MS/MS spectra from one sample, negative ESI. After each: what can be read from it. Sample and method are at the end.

spec = Spectrum(Id="S1", PrecursorMz=593.3540, Charge="1-", CollisionEnergy=27.5, mz=[507.3535, 490.3456, 489.3430, 345.3005, 191.0559, 173.0455, 143.0350, 113.0243, 101.0244, 93.0347, 89.0247, 87.0087, 85.0295, 73.0294, 71.0138, 61.9883, 59.0138, 57.0344], y=[14, 5, 34, 15, 7, 14, 4, 9, 9, 8, 5, 3, 10, 4, 15, 14, 100, 4], label=["C26H51O9- (loss of C3H2O3)", "", "C26H49O8-", "", "C7H11O6-", "C7H9O5-", "", "C5H5O3-", "C4H5O3-", "C6H5O-", "C3H5O3-", "", "C4H5O2-", "C3H5O2-", "C3H3O2-", "", "C2H3O2-", ""])
Annotation: The ion is C29H53O12-. (p = 0.96).

spec = Spectrum(Id="S2", PrecursorMz=593.3541, Charge="1-", CollisionEnergy=27.5, mz=[549.3639, 507.3532, 489.3434, 345.3010, 245.1756, 225.0074, 161.0450, 113.0246, 101.0245, 94.9809, 87.0088, 85.0296, 80.9652, 79.9573, 73.0295, 71.0138, 61.9883, 59.0138], y=[9, 71, 97, 31, 8, 13, 8, 20, 22, 9, 11, 22, 32, 24, 12, 39, 15, 100], label=["C28H53O10- (loss of CO2)", "", "C26H49O8-", "C20H41O4-", "C13H25O4-", "", "C6H9O5-", "C5H5O3-", "C4H5O3-", "", "C3H3O3-", "C4H5O2-", "", "", "C3H5O2-", "C3H3O2-", "", "C2H3O2-"])
Annotation: The ion is C29H53O12-. (p = 0.96).

spec = Spectrum(Id="S3", PrecursorMz=593.3542, Charge="1-", CollisionEnergy=27.5, mz=[549.3649, 507.3528, 490.3469, 489.3430, 345.3002, 149.0242, 143.0352, 125.0244, 113.0246, 101.0244, 85.0295, 83.0139, 75.0088, 73.0296, 71.0138, 61.9883, 59.0138, 57.0345], y=[3, 10, 6, 49, 8, 3, 3, 3, 6, 7, 15, 3, 4, 5, 12, 14, 100, 3], label=["", "", "", "C26H49O8-", "", "", "", "", "C5H5O3-", "C4H5O3-", "C4H5O2-", "", "", "C3H5O2-", "C3H3O2-", "", "C2H3O2-", ""])
Annotation: The ion is C29H53O12-. (p = 0.96).

spec = Spectrum(Id="S4", PrecursorMz=593.3542, Charge="1-", CollisionEnergy=27.5, mz=[549.3678, 507.3537, 490.3474, 489.3431, 345.3017, 191.0563, 173.0458, 143.0348, 113.0244, 101.0244, 95.0138, 93.0346, 87.0087, 85.0294, 73.0294, 71.0138, 61.9882, 59.0138], y=[3, 19, 4, 46, 11, 12, 15, 5, 9, 9, 3, 11, 3, 13, 4, 18, 15, 100], label=["", "C26H51O9- (loss of C3H2O3)", "", "C26H49O8-", "C20H41O4-", "C7H11O6-", "C7H9O5-", "C6H7O4-", "C5H5O3-", "C4H5O3-", "", "C6H5O-", "", "C4H5O2-", "C3H5O2-", "C3H3O2-", "", "C2H3O2-"])
Annotation: The ion is C29H53O12-. (p = 0.96).

spec = Spectrum(Id="S5", PrecursorMz=593.3545, Charge="1-", CollisionEnergy=27.5, mz=[507.3544, 490.3452, 489.3434, 345.3015, 223.0616, 164.0479, 161.0458, 149.0243, 121.0295, 113.0247, 101.0246, 89.0245, 85.0296, 73.0295, 71.0138, 61.9883, 59.0138, 57.0345], y=[19, 5, 50, 5, 7, 4, 4, 6, 3, 11, 7, 4, 17, 5, 15, 13, 100, 5], label=["C26H51O9- (loss of C3H2O3)", "", "C26H49O8-", "C20H41O4-", "C11H11O5-", "", "C6H9O5-", "C8H5O3-", "", "C5H5O3-", "C4H5O3-", "C3H5O3-", "C4H5O2-", "C3H5O2-", "C3H3O2-", "", "C2H3O2-", "C3H5O-"])
Annotation: The ion is C29H53O12-. (p = 0.96).

spec = Spectrum(Id="S6", PrecursorMz=605.1516, Charge="1-", CollisionEnergy=27.5, mz=[561.1607, 357.0979, 339.0868, 309.0771, 191.0715, 189.0558, 179.0351, 177.0558, 173.0608, 165.0194, 161.0609, 159.0451, 135.0455, 109.0295, 85.0296, 73.0295, 61.9884, 59.0139], y=[18, 100, 18, 31, 14, 34, 13, 43, 32, 13, 46, 41, 14, 13, 19, 14, 17, 24], label=["", "C19H17O7-", "", "C18H13O5-", "C11H11O3-", "C11H9O3-", "C9H7O4-", "C10H9O3-", "C11H9O2-", "C8H5O4-", "C10H9O2-", "C10H7O2-", "C8H7O2-", "C6H5O2-", "C4H5O2-", "C3H5O2-", "", "C2H3O2-"])
Annotation: The ion is C28H29O15-. (p = 1.00).

spec = Spectrum(Id="S7", PrecursorMz=605.1873, Charge="1-", CollisionEnergy=27.5, mz=[605.1876, 590.1649, 563.1767, 383.1132, 368.0890, 353.0663, 233.0817, 218.0583, 203.0350, 161.0453, 113.0244, 101.0244, 89.0244, 85.0295, 83.0138, 73.0294, 71.0138, 59.0138], y=[87, 6, 12, 39, 9, 11, 36, 37, 33, 7, 11, 58, 8, 6, 24, 100, 52, 94], label=["precursor", "", "C27H31O13- (loss of C2H2O)", "", "", "", "C13H13O4-", "C12H10O4-•", "C11H7O4-", "C6H9O5-", "C5H5O3-", "C4H5O3-", "C3H5O3-", "C4H5O2-", "C4H3O2-", "C3H5O2-", "C3H3O2-", "C2H3O2-"])
Annotation: C29H33O14-; most likely C29H34O14 as [M-H]-. No structure assigned. (p = 0.99).

spec = Spectrum(Id="S8", PrecursorMz=607.2034, Charge="1-", CollisionEnergy=27.5, mz=[545.2994, 386.1326, 385.1292, 356.1266, 219.0663, 191.0710, 190.0640, 175.0406, 165.0192, 161.0605, 137.0249, 136.0167, 121.0296, 109.0296, 108.0217, 84.0217, 61.9883, 59.0138], y=[3, 7, 100, 4, 4, 3, 3, 3, 3, 3, 2, 4, 6, 2, 6, 5, 15, 46], label=["", "", "C21H21O7-", "", "", "", "", "", "", "", "", "", "C7H5O2-", "", "", "", "", "C2H3O2-"])
Annotation: The ion is C29H35O14-. (p = 0.99).

spec = Spectrum(Id="S9", PrecursorMz=609.1825, Charge="1-", CollisionEnergy=27.5, mz=[459.1493, 359.0628, 341.0512, 301.0710, 297.0616, 191.0197, 173.0091, 167.0350, 147.0299, 129.0194, 123.0453, 111.0088, 88.9881, 85.0295, 83.0139, 71.0139, 59.0138, 57.0345], y=[3, 4, 14, 3, 5, 16, 16, 26, 16, 40, 9, 12, 5, 100, 5, 4, 8, 14], label=["", "C14H15O11-", "C14H13O10-", "", "C13H13O8-", "C6H7O7-", "C6H5O6-", "C8H7O4-", "C5H7O5-", "C5H5O4-", "C7H7O2-", "C5H3O3-", "C2HO4-", "C4H5O2-", "C4H3O2-", "", "C2H3O2-", "C3H5O-"])
Annotation: C28H33O15-; most likely C28H34O15 as [M-H]-. No structure assigned. (p = 0.99).

spec = Spectrum(Id="S10", PrecursorMz=609.1825, Charge="1-", CollisionEnergy=27.5, mz=[459.1493, 359.0628, 341.0512, 301.0710, 297.0616, 191.0197, 173.0091, 167.0350, 147.0299, 129.0194, 123.0453, 111.0088, 88.9881, 85.0295, 83.0139, 71.0139, 59.0138, 57.0345], y=[3, 4, 14, 3, 5, 16, 16, 26, 16, 40, 9, 12, 5, 100, 5, 4, 8, 14], label=["", "C14H15O11-", "C14H13O10-", "", "C13H13O8-", "C6H7O7-", "C6H5O6-", "C8H7O4-", "C5H7O5-", "C5H5O4-", "C7H7O2-", "C5H3O3-", "C2HO4-", "C4H5O2-", "C4H3O2-", "", "C2H3O2-", "C3H5O-"])
Annotation: C28H33O15-; most likely C28H34O15 as [M-H]-. No structure assigned. (p = 0.99).

spec = Spectrum(Id="S11", PrecursorMz=611.1614, Charge="1-", CollisionEnergy=27.5, mz=[611.1612, 491.1193, 431.0974, 401.0873, 371.0768, 329.0880, 269.0664, 239.0559, 209.0454, 197.0453, 179.0349, 167.0349, 137.0245, 125.0244, 123.0453, 97.0294, 83.0138, 81.0345], y=[13, 23, 10, 35, 48, 19, 29, 77, 100, 13, 14, 52, 13, 38, 31, 9, 13, 14], label=["precursor", "C23H23O12-", "", "", "", "C14H17O9-", "C12H13O7-", "C11H11O6-", "C10H9O5-", "C9H9O5-", "C9H7O4-", "C8H7O4-", "C7H5O3-", "C6H5O3-", "C7H7O2-", "C5H5O2-", "C4H3O2-", "C5H5O-"])
Annotation: C27H31O16-; most likely C27H32O16 as [M-H]-. No structure assigned. (p = 0.99).

spec = Spectrum(Id="S12", PrecursorMz=611.1615, Charge="1-", CollisionEnergy=27.5, mz=[611.1594, 491.1190, 461.1084, 449.1304, 329.0893, 269.0669, 239.0559, 209.0454, 197.0455, 191.0352, 167.0349, 149.0244, 137.0246, 125.0244, 123.0452, 121.0295, 117.0346, 81.0346], y=[19, 36, 10, 29, 60, 9, 15, 35, 9, 14, 65, 100, 9, 22, 10, 27, 28, 10], label=["precursor", "C23H23O12-", "", "C18H25O13-", "C14H17O9-", "C12H13O7-", "C11H11O6-", "C10H9O5-", "C9H9O5-", "C10H7O4-", "C8H7O4-", "C8H5O3-", "C7H5O3-", "C6H5O3-", "C7H7O2-", "C7H5O2-", "C8H5O-", "C5H5O-"])
Annotation: C27H31O16-; most likely C27H32O16 as [M-H]-. No structure assigned. (p = 0.96).
Structure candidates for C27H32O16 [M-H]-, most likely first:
Hydroxysafflor Yellow A, O=C1C(=C(O)C=Cc2ccc(O)cc2)C(O)=C(C2OC(CO)C(O)C(O)C2O)C(=O)C1(O)C1OC(CO)C(O)C(O)C1O 8%
O=C(CC(=O)c1c(O)c(C2OC(CO)C(O)C(O)C2O)c(O)c(C2OC(CO)C(O)C(O)C2O)c1O)c1ccc(O)cc1 6%
something else 86%

spec = Spectrum(Id="S13", PrecursorMz=611.1616, Charge="1-", CollisionEnergy=27.5, mz=[611.1611, 501.1259, 485.1299, 475.1454, 303.0505, 285.0404, 241.0508, 217.0503, 199.0400, 175.0399, 167.0350, 166.0271, 165.0192, 164.0117, 149.0244, 137.0243, 125.0245, 109.0295], y=[47, 10, 8, 41, 9, 100, 24, 12, 15, 14, 21, 16, 11, 8, 43, 12, 22, 11], label=["precursor", "C21H25O14-", "C21H25O13-", "C20H27O13-", "", "C15H9O6-", "C14H9O4-", "C12H9O4-", "C12H7O3-", "C10H7O3-", "C8H7O4-", "C8H6O4-•", "C8H5O4-", "", "C8H5O3-", "C7H5O3-", "C6H5O3-", "C6H5O2-"])
Annotation: C27H31O16-; most likely C27H32O16 as [M-H]-. No structure assigned. (p = 0.99).

spec = Spectrum(Id="S14", PrecursorMz=621.2188, Charge="1-", CollisionEnergy=27.5, mz=[340.1261, 339.1234, 325.1024, 324.0999, 323.0920, 310.0808, 309.0767, 308.1058, 296.1047, 294.0888, 293.0815, 291.0666, 281.0815, 263.0713, 253.0866, 165.0560, 96.9600, 59.0138], y=[8, 87, 2, 22, 6, 2, 32, 2, 1, 2, 2, 2, 8, 3, 2, 1, 4, 100], label=["", "", "", "", "", "", "C18H13O5-", "", "", "", "", "", "", "", "", "", "", "C2H3O2-"])
Annotation: The ion is C30H37O14-. (p = 0.93).

spec = Spectrum(Id="S15", PrecursorMz=625.2134, Charge="1-", CollisionEnergy=27.5, mz=[325.0932, 323.1341, 299.0745, 164.0434, 163.0401, 137.0244, 120.0536, 119.0502, 93.0344, 89.0245, 59.0138], y=[12, 3, 1, 4, 100, 6, 4, 94, 3, 2, 2], label=["C15H17O8-", "", "", "", "C9H7O3-", "C7H5O3-", "", "C8H7O-", "", "", ""])
Annotation: The ion is C29H37O15-. (p = 0.93).

spec = Spectrum(Id="S16", PrecursorMz=625.2500, Charge="1-", CollisionEnergy=27.5, mz=[625.2498, 607.2394, 577.2282, 267.1239, 249.1129, 205.1232, 195.0662, 189.0922, 187.1128, 165.0556, 161.1337, 161.0972, 150.0322, 149.0245, 107.0505, 87.0088, 61.9883, 59.0138], y=[100, 21, 8, 6, 17, 9, 37, 16, 26, 73, 6, 20, 63, 11, 6, 10, 28, 13], label=["precursor", "C30H39O13- (loss of H2O)", "", "C14H19O5-", "", "C13H17O2-", "C10H11O4-", "C12H13O2-", "C13H15O-", "C9H9O3-", "C12H17-", "C11H13O-", "C8H6O3-•", "C8H5O3-", "C7H7O-", "C3H3O3-", "", "C2H3O2-"])
Annotation: The ion is C30H41O14-. (p = 0.98).

spec = Spectrum(Id="S17", PrecursorMz=625.2501, Charge="1-", CollisionEnergy=27.5, mz=[625.2499, 607.2410, 577.2288, 249.1129, 205.1230, 195.0664, 191.0563, 189.0922, 187.1128, 165.0557, 161.0972, 150.0322, 149.0242, 125.0244, 87.0088, 71.0138, 61.9883, 59.0138], y=[100, 17, 7, 10, 9, 29, 8, 10, 20, 58, 17, 57, 10, 8, 10, 7, 22, 21], label=["precursor", "C30H39O13- (loss of H2O)", "C29H37O12- (loss of CH4O2)", "", "C13H17O2-", "C10H11O4-", "C7H11O6-", "C12H13O2-", "C13H15O-", "C9H9O3-", "C11H13O-", "C8H6O3-•", "C8H5O3-", "C6H5O3-", "C3H3O3-", "C3H3O2-", "", "C2H3O2-"])
Annotation: The ion is C30H41O14-. (p = 0.98).

spec = Spectrum(Id="S18", PrecursorMz=625.2501, Charge="1-", CollisionEnergy=27.5, mz=[625.2496, 607.2402, 577.2253, 249.1133, 205.1237, 195.0664, 191.0560, 189.0923, 187.1128, 165.0557, 161.0971, 150.0322, 149.0244, 125.0245, 87.0088, 71.0138, 61.9883, 59.0138], y=[100, 16, 6, 9, 8, 27, 9, 9, 19, 59, 15, 59, 12, 7, 10, 9, 21, 22], label=["precursor", "C30H39O13- (loss of H2O)", "", "C14H17O4-", "C13H17O2-", "C10H11O4-", "C7H11O6-", "C12H13O2-", "C13H15O-", "C9H9O3-", "C11H13O-", "C8H6O3-•", "C8H5O3-", "C6H5O3-", "C3H3O3-", "C3H3O2-", "", "C2H3O2-"])
Annotation: The ion is C30H41O14-. (p = 0.98).

spec = Spectrum(Id="S19", PrecursorMz=633.2028, Charge="1-", CollisionEnergy=27.5, mz=[311.0774, 233.0455, 191.0350, 189.0559, 181.0871, 179.0350, 161.0248, 149.0456, 149.0245, 135.0453, 131.0352, 105.0346, 89.0245, 83.0139, 81.0346, 73.0296, 71.0138, 59.0138], y=[70, 85, 5, 4, 14, 20, 4, 100, 7, 27, 6, 4, 19, 7, 5, 4, 4, 15], label=["C14H15O8-", "C12H9O5-", "C10H7O4-", "", "C10H13O3-", "C9H7O4-", "", "C5H9O5-", "C8H5O3-", "C8H7O2-", "C5H7O4-", "C7H5O-", "C3H5O3-", "C4H3O2-", "C5H5O-", "C3H5O2-", "", "C2H3O2-"])
Annotation: The ion is C27H37O17-. (p = 0.95).

spec = Spectrum(Id="S20", PrecursorMz=635.1621, Charge="1-", CollisionEnergy=27.5, mz=[592.1758, 591.1718, 576.1491, 369.0979, 219.0662, 204.0428, 176.0477, 175.0399, 161.0245, 139.0402, 129.0196, 124.0166, 101.0245, 85.0295, 83.0138, 73.0295, 71.0138, 59.0138], y=[12, 100, 6, 27, 23, 24, 5, 8, 4, 5, 7, 10, 12, 23, 5, 18, 14, 37], label=["", "C28H31O14- (loss of CO2)", "", "C20H17O7-", "C12H11O4-", "C11H8O4-•", "", "C10H7O3-", "C9H5O3-", "C7H7O3-", "C5H5O4-", "", "C4H5O3-", "C4H5O2-", "C4H3O2-", "C3H5O2-", "C3H3O2-", "C2H3O2-"])
Annotation: C29H31O16-; most likely C29H32O16 as [M-H]-. No structure assigned. (p = 0.99).

spec = Spectrum(Id="S21", PrecursorMz=635.1980, Charge="1-", CollisionEnergy=27.5, mz=[459.1510, 387.1452, 372.1207, 193.0501, 191.0198, 173.0092, 151.0402, 147.0301, 136.0166, 134.0374, 129.0194, 111.0088, 101.0244, 85.0295, 71.0139, 61.9883, 59.0138, 57.0345], y=[12, 14, 15, 13, 21, 12, 18, 15, 12, 12, 31, 9, 12, 100, 14, 10, 28, 14], label=["C20H27O12-", "C21H23O7-", "", "", "C6H7O7-", "C6H5O6-", "C8H7O3-", "C5H7O5-", "C7H4O3-•", "C8H6O2-•", "C5H5O4-", "C5H3O3-", "C4H5O3-", "C4H5O2-", "C3H3O2-", "", "C2H3O2-", "C3H5O-"])
Annotation: The ion is C30H35O15-. (p = 0.99).

spec = Spectrum(Id="S22", PrecursorMz=635.1980, Charge="1-", CollisionEnergy=27.5, mz=[459.1506, 441.1402, 367.0661, 267.1234, 223.1338, 193.0505, 191.0197, 175.0401, 173.0090, 147.0298, 134.0375, 129.0194, 111.0088, 85.0295, 83.0138, 71.0138, 59.0138, 57.0345], y=[33, 12, 5, 9, 8, 9, 21, 5, 17, 14, 10, 38, 10, 100, 5, 5, 16, 14], label=["C20H27O12-", "C20H25O11-", "", "", "C13H19O3-", "C10H9O4-", "C6H7O7-", "C10H7O3-", "C6H5O6-", "C5H7O5-", "", "C5H5O4-", "C5H3O3-", "C4H5O2-", "C4H3O2-", "C3H3O2-", "C2H3O2-", "C3H5O-"])
Annotation: C30H35O15-; most likely C30H36O15 as [M-H]-. No structure assigned. (p = 0.97).

spec = Spectrum(Id="S23", PrecursorMz=637.1772, Charge="1-", CollisionEnergy=27.5, mz=[551.1595, 476.1275, 475.1244, 389.1070, 311.0769, 297.0613, 177.0555, 167.0348, 163.0401, 153.0194, 152.0112, 145.0295, 123.0453, 120.0537, 119.0503, 116.9286, 109.0295, 71.0138], y=[8, 11, 98, 4, 28, 14, 9, 16, 50, 19, 4, 8, 4, 3, 100, 6, 9, 5], label=["", "", "C23H23O11-", "", "C14H15O8-", "", "C10H9O3-", "C8H7O4-", "C9H7O3-", "C7H5O4-", "", "C9H5O2-", "C7H7O2-", "", "C8H7O-", "", "C6H5O2-", "C3H3O2-"])
Annotation: C29H33O16-; most likely C29H34O16 as [M-H]-. No structure assigned. (p = 0.99).

spec = Spectrum(Id="S24", PrecursorMz=637.1774, Charge="1-", CollisionEnergy=27.5, mz=[89.0245, 88.9881, 88.0039, 87.0088, 61.9883, 60.9931, 59.0137], y=[15, 100, 2, 1, 3, 15, 1], label=["C3H5O3-", "C2HO4-", "", "", "", "CHO3-", ""])
Annotation: The ion is C29H33O16-. (p = 0.96).

spec = Spectrum(Id="S25", PrecursorMz=641.1511, Charge="1-", CollisionEnergy=27.5, mz=[641.1503, 449.0877, 423.1086, 405.0979, 297.0404, 253.0503, 251.0345, 243.0297, 225.0558, 211.0401, 199.0400, 191.0561, 175.0400, 174.0320, 153.0195, 109.0294, 93.0346, 85.0295], y=[13, 71, 11, 10, 54, 20, 7, 28, 8, 9, 14, 100, 15, 7, 7, 6, 8, 15], label=["precursor", "C24H17O9-", "C23H19O8-", "C23H17O7-", "C16H9O6-", "C15H9O4-", "", "C13H7O5-", "C14H9O3-", "C13H7O3-", "C12H7O3-", "C7H11O6-", "C10H7O3-", "", "C7H5O4-", "C6H5O2-", "C6H5O-", "C4H5O2-"])
Annotation: The ion is C31H29O15-. (p = 0.99).

spec = Spectrum(Id="S26", PrecursorMz=641.1728, Charge="1-", CollisionEnergy=27.5, mz=[449.0873, 311.0772, 191.0560, 179.0349, 167.0352, 163.0400, 161.0244, 150.0490, 149.0455, 137.0244, 135.0452, 134.0379, 131.0350, 93.0345, 89.0244, 87.0086, 73.0294, 71.0138], y=[6, 29, 6, 22, 2, 2, 3, 2, 100, 8, 26, 2, 5, 3, 19, 2, 3, 3], label=["", "C14H15O8-", "C7H11O6-", "C9H7O4-", "", "", "", "", "C5H9O5-", "C7H5O3-", "C8H7O2-", "", "C5H7O4-", "", "C3H5O3-", "", "", ""])
Annotation: The ion is C28H33O17-. (p = 0.97).

spec = Spectrum(Id="S27", PrecursorMz=641.1729, Charge="1-", CollisionEnergy=27.5, mz=[641.1714, 480.1215, 479.1195, 449.0874, 311.0773, 297.0631, 207.0856, 206.0818, 191.0558, 167.0349, 164.0714, 153.0194, 152.0114, 149.0243, 125.0242, 123.0452, 109.0296, 105.0347], y=[96, 9, 100, 12, 22, 19, 7, 21, 15, 63, 11, 30, 11, 48, 7, 85, 15, 13], label=["precursor", "", "C22H23O12-", "", "C14H15O8-", "C13H13O8-", "", "", "C7H11O6-", "C8H7O4-", "", "C7H5O4-", "C7H4O4-•", "C8H5O3-", "C6H5O3-", "C7H7O2-", "C6H5O2-", "C7H5O-"])
Annotation: C28H33O17-; most likely C28H34O17 as [M-H]-. No structure assigned. Class: Tannins. (p = 0.97).

spec = Spectrum(Id="S28", PrecursorMz=641.1729, Charge="1-", CollisionEnergy=27.5, mz=[641.1714, 480.1215, 479.1195, 449.0874, 311.0773, 297.0631, 207.0856, 206.0818, 191.0558, 167.0349, 164.0714, 153.0194, 152.0114, 149.0243, 125.0242, 123.0452, 109.0296, 105.0347], y=[96, 9, 100, 12, 22, 19, 7, 21, 15, 63, 11, 30, 11, 48, 7, 85, 15, 13], label=["precursor", "", "C22H23O12-", "", "C14H15O8-", "C13H13O8-", "", "", "C7H11O6-", "C8H7O4-", "", "C7H5O4-", "C7H4O4-•", "C8H5O3-", "C6H5O3-", "C7H7O2-", "C6H5O2-", "C7H5O-"])
Annotation: C28H33O17-; most likely C28H34O17 as [M-H]-. No structure assigned. (p = 0.97).

spec = Spectrum(Id="S29", PrecursorMz=649.1772, Charge="1-", CollisionEnergy=27.5, mz=[432.1001, 431.0982, 341.0667, 312.0594, 311.0561, 284.0663, 283.0610, 281.0445, 174.0853, 173.0819, 163.0403, 161.0245, 132.0748, 131.0714, 117.0343, 113.0609, 85.0659, 59.0138], y=[6, 55, 3, 3, 41, 3, 24, 2, 2, 55, 2, 2, 3, 100, 4, 17, 13, 35], label=["", "C21H19O10-", "", "", "C17H11O6-", "", "C16H11O5-", "", "", "C8H13O4-", "", "", "", "C6H11O3-", "C8H5O-", "C6H9O2-", "C5H9O-", "C2H3O2-"])
Annotation: The ion is C30H33O16-. (p = 0.96).

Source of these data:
Species named by the depositors: Zanthoxylum armatum
Acquired on: Q Exactive
Study: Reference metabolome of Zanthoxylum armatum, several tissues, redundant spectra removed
